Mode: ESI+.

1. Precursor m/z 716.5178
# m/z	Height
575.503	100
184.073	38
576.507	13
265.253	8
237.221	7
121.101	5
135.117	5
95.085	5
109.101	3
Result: Composition C39H75NO8P+; not identified further. (p = 1.00). Eluted at 3197 s.
Peak assignments: 95.085: C7H11+; 121.101: C9H13+; 135.117: C10H15+; 184.073: C5H15NO4P+; 237.221: C16H29O+; 265.253: C18H33O+; 575.503: C37H67O4+

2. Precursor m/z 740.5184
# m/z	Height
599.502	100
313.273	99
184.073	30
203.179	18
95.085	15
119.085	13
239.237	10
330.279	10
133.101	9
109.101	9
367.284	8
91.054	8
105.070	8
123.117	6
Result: Composition C41H75NO8P+; not identified further. (p = 1.00). Eluted at 3208 s.
Peak assignments: 91.054: C7H7+; 95.085: C7H11+; 105.070: C8H9+; 109.101: C8H13+; 119.085: C9H11+; 123.117: C9H15+; 133.101: C10H13+; 184.073: C5H15NO4P+; 203.179: C15H23+; 239.237: C16H31O+; 313.273: C19H37O3+; 330.279: C22H36NO+; 367.284: C22H39O4+; 599.502: C39H67O4+

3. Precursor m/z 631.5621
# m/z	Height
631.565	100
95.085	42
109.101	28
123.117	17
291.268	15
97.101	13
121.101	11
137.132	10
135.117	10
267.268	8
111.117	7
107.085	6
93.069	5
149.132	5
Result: Ion formula probably C41H75O4+. Eluted at 3209 s.
Peak assignments: 93.069: C7H9+; 95.085: C7H11+; 97.101: C7H13+; 107.085: C8H11+; 109.101: C8H13+; 111.117: C8H15+; 121.101: C9H13+; 123.117: C9H15+; 135.117: C10H15+; 137.132: C10H17+; 149.132: C11H17+; 267.268: C18H35O+; 291.268: C20H35O+; 631.565: C41H75O4+ precursor

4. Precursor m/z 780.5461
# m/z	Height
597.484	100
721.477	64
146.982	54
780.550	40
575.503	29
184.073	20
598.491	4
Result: C42H80NNaO8P+; most likely C42H80NO8P as [M+Na]+. No structure assigned. (p = 0.96). Eluted at 3211 s.
Peak assignments: 146.982: C2H5NaO4P+; 721.477: C39H71NaO8P+ loss of C3H9N; 780.550: C42H80NNaO8P+ precursor

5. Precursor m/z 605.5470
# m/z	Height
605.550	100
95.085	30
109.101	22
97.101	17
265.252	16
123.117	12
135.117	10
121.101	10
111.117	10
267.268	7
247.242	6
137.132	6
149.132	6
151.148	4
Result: Composition C39H73O4+; not identified further. (p = 1.00). Eluted at 3218 s.
Peak assignments: 95.085: C7H11+; 97.101: C7H13+; 109.101: C8H13+; 111.117: C8H15+; 121.101: C9H13+; 123.117: C9H15+; 135.117: C10H15+; 137.132: C10H17+; 149.132: C11H17+; 151.148: C11H19+; 247.242: C18H31+; 265.252: C18H33O+; 267.268: C18H35O+; 605.550: C39H73O4+ precursor

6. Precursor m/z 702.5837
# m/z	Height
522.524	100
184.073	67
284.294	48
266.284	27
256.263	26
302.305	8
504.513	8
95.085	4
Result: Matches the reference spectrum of HexCer 34:0;O2: C40H79NO8, ion [M+H]+. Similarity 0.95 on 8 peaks. Eluted at 3233 s.
Peak assignments: 95.085: C7H11+; 184.073: C9H12O4+•; 256.263: C16H34NO+; 266.284: C18H36N+; 284.294: C18H38NO+; 302.305: C18H40NO2+; 504.513: C34H66NO+; 522.524: C34H68NO2+

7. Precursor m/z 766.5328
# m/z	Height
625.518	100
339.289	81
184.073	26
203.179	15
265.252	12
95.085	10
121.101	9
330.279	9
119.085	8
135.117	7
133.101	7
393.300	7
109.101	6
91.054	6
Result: Composition C43H77NO8P+; not identified further. (p = 1.00). Eluted at 3255 s.
Peak assignments: 91.054: C7H7+; 95.085: C7H11+; 109.101: C8H13+; 119.085: C9H11+; 121.101: C9H13+; 133.101: C10H13+; 135.117: C10H15+; 184.073: C5H15NO4P+; 203.179: C15H23+; 265.252: C18H33O+; 330.279: C22H36NO+; 339.289: C21H39O3+; 393.300: C24H41O4+; 625.518: C41H69O4+

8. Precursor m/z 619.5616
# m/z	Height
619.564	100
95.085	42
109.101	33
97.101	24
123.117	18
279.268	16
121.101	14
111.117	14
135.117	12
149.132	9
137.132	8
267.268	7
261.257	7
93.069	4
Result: C40H75O4+; most likely C40H76O5 as [M+H-H2O]+. No structure assigned. (p = 0.92). Eluted at 3268 s.
Peak assignments: 93.069: C7H9+; 95.085: C7H11+; 97.101: C7H13+; 109.101: C8H13+; 111.117: C8H15+; 121.101: C9H13+; 123.117: C9H15+; 135.117: C10H15+; 137.132: C10H17+; 149.132: C11H17+; 261.257: C19H33+; 267.268: C18H35O+; 279.268: C19H35O+; 619.564: C40H75O4+ precursor

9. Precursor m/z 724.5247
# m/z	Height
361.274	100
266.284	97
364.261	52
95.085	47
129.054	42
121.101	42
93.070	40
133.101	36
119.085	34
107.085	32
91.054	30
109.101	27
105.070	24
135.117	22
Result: Composition C41H75NO7P+; not identified further. (p = 1.00). Eluted at 3297 s.
Peak assignments: 91.054: C7H7+; 93.070: C7H9+; 95.085: C7H11+; 105.070: C8H9+; 107.085: C8H11+; 109.101: C8H13+; 119.085: C9H11+; 121.101: C9H13+; 129.054: C6H9O3+; 133.101: C10H13+; 135.117: C10H15+; 266.284: C18H36N+; 361.274: C23H37O3+; 364.261: C18H39NO4P+

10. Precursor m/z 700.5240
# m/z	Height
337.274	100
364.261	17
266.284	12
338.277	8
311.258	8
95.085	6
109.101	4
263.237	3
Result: Lipid PE O-34:3 (C39H74NO7P, [M+H]+), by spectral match. Only the total of carbons and double bonds is known. Eluted at 3335 s.
Peak assignments: 95.085: C7H11+; 109.101: C8H13+; 263.237: C18H31O+; 266.284: C18H36N+; 337.274: C21H37O3+; 364.261: C18H39NO4P+

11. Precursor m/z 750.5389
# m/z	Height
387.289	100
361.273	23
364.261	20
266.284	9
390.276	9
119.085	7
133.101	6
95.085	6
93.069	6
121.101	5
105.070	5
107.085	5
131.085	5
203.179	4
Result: Composition C43H77NO7P+; not identified further. (p = 1.00). Eluted at 3341 s.
Peak assignments: 93.069: C7H9+; 95.085: C7H11+; 105.070: C8H9+; 107.085: C8H11+; 119.085: C9H11+; 121.101: C9H13+; 131.085: C10H11+; 133.101: C10H13+; 203.179: C15H23+; 266.284: C18H36N+; 361.273: C23H37O3+; 364.261: C18H39NO4P+; 387.289: C25H39O3+; 390.276: C20H41NO4P+

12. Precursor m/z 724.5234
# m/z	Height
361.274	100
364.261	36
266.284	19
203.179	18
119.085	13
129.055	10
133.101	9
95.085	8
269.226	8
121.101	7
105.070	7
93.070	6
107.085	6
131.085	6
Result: Composition C41H75NO7P+; not identified further. (p = 1.00). Eluted at 3356 s.
Peak assignments: 93.070: C7H9+; 95.085: C7H11+; 105.070: C8H9+; 107.085: C8H11+; 119.085: C9H11+; 121.101: C9H13+; 129.055: C6H9O3+; 131.085: C10H11+; 133.101: C10H13+; 203.179: C15H23+; 266.284: C18H36N+; 269.226: C20H29+; 361.274: C23H37O3+; 364.261: C18H39NO4P+

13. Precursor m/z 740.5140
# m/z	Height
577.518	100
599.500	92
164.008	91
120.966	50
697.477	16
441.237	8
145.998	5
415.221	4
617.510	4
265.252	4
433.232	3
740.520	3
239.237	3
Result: C39H76NNaO8P+; most likely C39H76NO8P as [M+Na]+. No structure assigned. Class: Glycerophospholipids. (p = 0.93). Eluted at 3373 s.
Peak assignments: 145.998: C2H6NNaO3P+; 164.008: C2H8NNaO4P+; 415.221: C19H37NaO6P+; 441.237: C21H39NaO6P+; 599.500: C37H68NaO4+; 697.477: C37H71NaO8P+ loss of C2H5N; 740.520: C39H76NNaO8P+ precursor

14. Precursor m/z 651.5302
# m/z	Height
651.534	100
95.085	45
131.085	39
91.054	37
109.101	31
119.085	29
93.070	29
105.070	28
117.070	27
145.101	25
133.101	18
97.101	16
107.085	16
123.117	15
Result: C43H71O4+; most likely C43H72O5 as [M+H-H2O]+. No structure assigned. (p = 0.95). Eluted at 3374 s.
Peak assignments: 91.054: C7H7+; 93.070: C7H9+; 95.085: C7H11+; 97.101: C7H13+; 105.070: C8H9+; 107.085: C8H11+; 109.101: C8H13+; 117.070: C9H9+; 119.085: C9H11+; 123.117: C9H15+; 131.085: C10H11+; 133.101: C10H13+; 145.101: C11H13+; 651.534: C43H71O4+ precursor

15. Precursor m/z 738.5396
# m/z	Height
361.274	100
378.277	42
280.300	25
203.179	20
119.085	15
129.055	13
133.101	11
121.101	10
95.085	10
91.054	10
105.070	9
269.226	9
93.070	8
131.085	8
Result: Composition C42H77NO7P+; not identified further. Class: Glycerophospholipids. (p = 1.00). Eluted at 3381 s.
Peak assignments: 91.054: C7H7+; 93.070: C7H9+; 95.085: C7H11+; 105.070: C8H9+; 119.085: C9H11+; 121.101: C9H13+; 129.055: C6H9O3+; 131.085: C10H11+; 133.101: C10H13+; 203.179: C15H23+; 269.226: C20H29+; 280.300: C19H38N+; 361.274: C23H37O3+; 378.277: C19H41NO4P+

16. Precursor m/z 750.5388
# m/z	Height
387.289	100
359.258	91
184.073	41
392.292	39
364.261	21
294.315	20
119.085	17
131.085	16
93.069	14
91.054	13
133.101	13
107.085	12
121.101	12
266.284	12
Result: Composition C43H77NO7P+; not identified further. Class: Glycerophospholipids. (p = 1.00). Eluted at 3402 s.
Peak assignments: 91.054: C7H7+; 93.069: C7H9+; 107.085: C8H11+; 119.085: C9H11+; 121.101: C9H13+; 131.085: C10H11+; 133.101: C10H13+; 184.073: C5H15NO4P+; 266.284: C18H36N+; 294.315: C20H40N+; 359.258: C23H35O3+; 364.261: C18H39NO4P+; 387.289: C25H39O3+; 392.292: C20H43NO4P+

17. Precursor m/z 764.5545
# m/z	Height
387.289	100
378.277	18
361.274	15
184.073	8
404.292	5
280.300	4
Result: Composition C44H79NO7P+; not identified further. (p = 1.00). Eluted at 3429 s.
Peak assignments: 184.073: C5H15NO4P+; 280.300: C19H38N+; 361.274: C23H37O3+; 378.277: C19H41NO4P+; 387.289: C25H39O3+; 404.292: C21H43NO4P+

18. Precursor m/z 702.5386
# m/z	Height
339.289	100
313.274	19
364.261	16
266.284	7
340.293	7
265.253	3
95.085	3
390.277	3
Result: C39H77NO7P+; most likely C39H76NO7P as [M+H]+. No structure assigned. Class: Glycerophospholipids. (p = 0.98). Eluted at 3453 s.
Peak assignments: 266.284: C18H36N+; 313.274: C19H37O3+; 339.289: C21H39O3+; 364.261: C18H39NO4P+

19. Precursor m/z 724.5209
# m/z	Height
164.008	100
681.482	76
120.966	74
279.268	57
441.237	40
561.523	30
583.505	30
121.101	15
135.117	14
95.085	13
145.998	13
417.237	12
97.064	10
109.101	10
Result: C39H76NNaO7P+; most likely C39H76NO7P as [M+Na]+. No structure assigned. Class: Glycerophospholipids. (p = 0.95). Eluted at 3466 s.
Peak assignments: 95.085: C7H11+; 97.064: C6H9O+; 109.101: C8H13+; 121.101: C9H13+; 135.117: C10H15+; 145.998: C2H6NNaO3P+; 164.008: C2H8NNaO4P+; 279.268: C19H35O+; 417.237: C19H39NaO6P+; 441.237: C21H39NaO6P+; 583.505: C37H68NaO3+; 681.482: C37H71NaO7P+ loss of C2H5N

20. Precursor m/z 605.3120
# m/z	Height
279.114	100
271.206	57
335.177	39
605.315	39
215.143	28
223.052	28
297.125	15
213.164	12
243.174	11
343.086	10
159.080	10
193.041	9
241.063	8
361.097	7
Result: Level 2: Bis (2,4-di-tert-butylphenyl) pentaerythritol diphosphite | C33H50O6P2 | [M+H]+ | C1OP(Oc2ccc(C(C)(C)C)cc2C(C)(C)C)OCC12COP(Oc1ccc(C(C)(C)C)cc1C(C)(C)C)OC2. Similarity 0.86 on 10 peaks. Eluted at 3475 s.
Peak assignments: 159.080: C11H11O+; 213.164: C16H21+; 215.143: C15H19O+; 223.052: C11H12O3P+; 243.174: C17H23O+; 271.206: C19H27O+; 279.114: C15H20O3P+; 335.177: C19H28O3P+; 605.315: C33H51O6P2+ precursor

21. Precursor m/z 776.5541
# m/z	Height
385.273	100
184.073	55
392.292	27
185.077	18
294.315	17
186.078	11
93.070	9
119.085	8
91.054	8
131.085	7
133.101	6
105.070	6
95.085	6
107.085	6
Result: Composition C45H79NO7P+; not identified further. (p = 0.99). Eluted at 3484 s.
Peak assignments: 91.054: C7H7+; 93.070: C7H9+; 95.085: C7H11+; 105.070: C8H9+; 107.085: C8H11+; 119.085: C9H11+; 131.085: C10H11+; 133.101: C10H13+; 184.073: C5H15NO4P+; 294.315: C20H40N+; 385.273: C25H37O3+; 392.292: C20H43NO4P+

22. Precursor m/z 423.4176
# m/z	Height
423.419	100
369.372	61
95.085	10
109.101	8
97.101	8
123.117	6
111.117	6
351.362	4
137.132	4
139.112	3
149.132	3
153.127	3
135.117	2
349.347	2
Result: Formula C28H54O2 ([M+H]+), rings plus double bonds: 2. No structure assigned. Eluted at 3488 s.
Peak assignments: 95.085: C7H11+; 97.101: C7H13+; 109.101: C8H13+; 111.117: C8H15+; 123.117: C9H15+; 137.132: C10H17+; 139.112: C9H15O+; 149.132: C11H17+; 153.127: C10H17O+; 351.362: C24H47O+ loss of C4H8O; 369.372: C24H49O2+ loss of C4H6; 423.419: C28H55O2+ precursor

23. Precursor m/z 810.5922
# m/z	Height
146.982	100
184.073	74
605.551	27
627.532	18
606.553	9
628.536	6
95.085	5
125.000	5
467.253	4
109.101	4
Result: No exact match. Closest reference: PC 34:1 ([M+Na]+ 782.5670), shifted by +28.0313 (+C2H4). Likely C44H86NO8P, observed as [M+Na]+. The formula is firmer than the structure. Eluted at 3498 s.
Peak assignments: 95.085: C7H11+; 109.101: C8H13+; 146.982: C2H5NaO4P+; 467.253: C23H41NaO6P+

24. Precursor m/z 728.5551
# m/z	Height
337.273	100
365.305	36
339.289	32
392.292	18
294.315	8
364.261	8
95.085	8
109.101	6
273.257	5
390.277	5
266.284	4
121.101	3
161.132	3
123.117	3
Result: C41H79NO7P+; most likely C41H78NO7P as [M+H]+. No structure assigned. (p = 1.00). Eluted at 3532 s.
Peak assignments: 95.085: C7H11+; 109.101: C8H13+; 266.284: C18H36N+; 273.257: C20H33+; 294.315: C20H40N+; 337.273: C21H37O3+; 339.289: C21H39O3+; 364.261: C18H39NO4P+; 365.305: C23H41O3+; 390.277: C20H41NO4P+; 392.292: C20H43NO4P+

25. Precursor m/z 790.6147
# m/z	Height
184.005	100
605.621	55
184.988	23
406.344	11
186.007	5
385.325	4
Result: No annotation. Eluted at 3558 s.

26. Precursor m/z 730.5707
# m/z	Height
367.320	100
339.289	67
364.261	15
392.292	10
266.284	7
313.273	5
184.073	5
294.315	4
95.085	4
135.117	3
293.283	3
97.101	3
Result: Composition C41H81NO7P+; not identified further. (p = 0.99). Eluted at 3613 s.
Peak assignments: 184.073: C5H15NO4P+; 266.284: C18H36N+; 294.315: C20H40N+; 313.273: C19H37O3+; 339.289: C21H39O3+; 364.261: C18H39NO4P+; 367.320: C23H43O3+; 392.292: C20H43NO4P+

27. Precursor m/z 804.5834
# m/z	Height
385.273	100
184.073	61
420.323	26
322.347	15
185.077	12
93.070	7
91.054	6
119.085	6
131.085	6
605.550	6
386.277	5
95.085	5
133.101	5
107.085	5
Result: Composition C47H83NO7P+; not identified further. (p = 1.00). Eluted at 3627 s.
Peak assignments: 91.054: C7H7+; 93.070: C7H9+; 95.085: C7H11+; 107.085: C8H11+; 119.085: C9H11+; 131.085: C10H11+; 133.101: C10H13+; 184.073: C5H15NO4P+; 322.347: C22H44N+; 385.273: C25H37O3+; 420.323: C22H47NO4P+; 605.550: C39H73O4+

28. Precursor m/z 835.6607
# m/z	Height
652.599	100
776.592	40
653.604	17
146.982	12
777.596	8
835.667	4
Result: C47H93N2NaO6P+; most likely C47H93N2O6P as [M+Na]+. No structure assigned. (p = 0.96). Eluted at 3650 s.
Peak assignments: 146.982: C2H5NaO4P+; 776.592: C44H84NNaO6P+ loss of C3H9N; 835.667: C47H93N2NaO6P+ precursor

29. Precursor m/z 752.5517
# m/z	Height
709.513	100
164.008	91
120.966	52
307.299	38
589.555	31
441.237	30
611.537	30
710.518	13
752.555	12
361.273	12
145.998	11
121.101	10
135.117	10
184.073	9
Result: Composition C41H80NNaO7P+; not identified further. This ion alone may not settle the call. (p = 0.92). Eluted at 3655 s.
Peak assignments: 121.101: C9H13+; 135.117: C10H15+; 145.998: C2H6NNaO3P+; 164.008: C2H8NNaO4P+; 307.299: C21H39O+; 361.273: C23H37O3+; 441.237: C21H39NaO6P+; 611.537: C39H72NaO3+; 709.513: C39H75NaO7P+ loss of C2H5N; 752.555: C41H80NNaO7P+ precursor

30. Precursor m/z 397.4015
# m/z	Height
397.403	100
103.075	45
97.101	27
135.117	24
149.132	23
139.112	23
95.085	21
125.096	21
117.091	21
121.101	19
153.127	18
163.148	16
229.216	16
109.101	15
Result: Ion formula probably C26H53O2+. (p = 0.85). Eluted at 3681 s.
Peak assignments: 95.085: C7H11+; 97.101: C7H13+; 103.075: C5H11O2+; 109.101: C8H13+; 117.091: C6H13O2+; 121.101: C9H13+; 125.096: C8H13O+; 135.117: C10H15+; 139.112: C9H15O+; 149.132: C11H17+; 153.127: C10H17O+; 163.148: C12H19+; 229.216: C14H29O2+; 397.403: C26H53O2+ precursor

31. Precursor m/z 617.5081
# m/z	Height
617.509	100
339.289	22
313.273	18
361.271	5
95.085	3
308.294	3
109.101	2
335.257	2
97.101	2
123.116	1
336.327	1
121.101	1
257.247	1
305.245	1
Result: Ion formula probably C37H70NaO5+. Eluted at 3684 s.
Peak assignments: 95.085: C7H11+; 97.101: C7H13+; 109.101: C8H13+; 121.101: C9H13+; 123.116: C9H15+; 257.247: C16H33O2+; 305.245: C18H34NaO2+; 313.273: C19H37O3+; 339.289: C21H39O3+; 361.271: C21H38NaO3+; 617.509: C37H70NaO5+ precursor

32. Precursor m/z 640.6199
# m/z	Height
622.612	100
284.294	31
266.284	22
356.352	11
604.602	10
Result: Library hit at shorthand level: Cer 40:0;O3 | C40H81NO4 | [M+H]+. Eluted at 3687 s.
Peak assignments: 266.284: C18H36N+; 284.294: C18H38NO+; 356.352: C22H46NO2+; 604.602: C40H78NO2+ loss of 2 H2O; 622.612: C40H80NO3+ loss of H2O

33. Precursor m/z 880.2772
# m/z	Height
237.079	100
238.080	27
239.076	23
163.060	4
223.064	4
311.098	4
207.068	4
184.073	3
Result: No confident match or formula. Eluted at 3696 s.

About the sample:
Species: Homo sapiens
Mass spectrometer: LTQ Orbitrap Velos
Preparation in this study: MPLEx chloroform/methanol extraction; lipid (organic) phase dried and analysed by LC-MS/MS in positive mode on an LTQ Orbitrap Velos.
Material: Calu-3 2B4 cells
Method: lipidomics, positive mode
Time: 12 hours
Treatment: mock infection
Data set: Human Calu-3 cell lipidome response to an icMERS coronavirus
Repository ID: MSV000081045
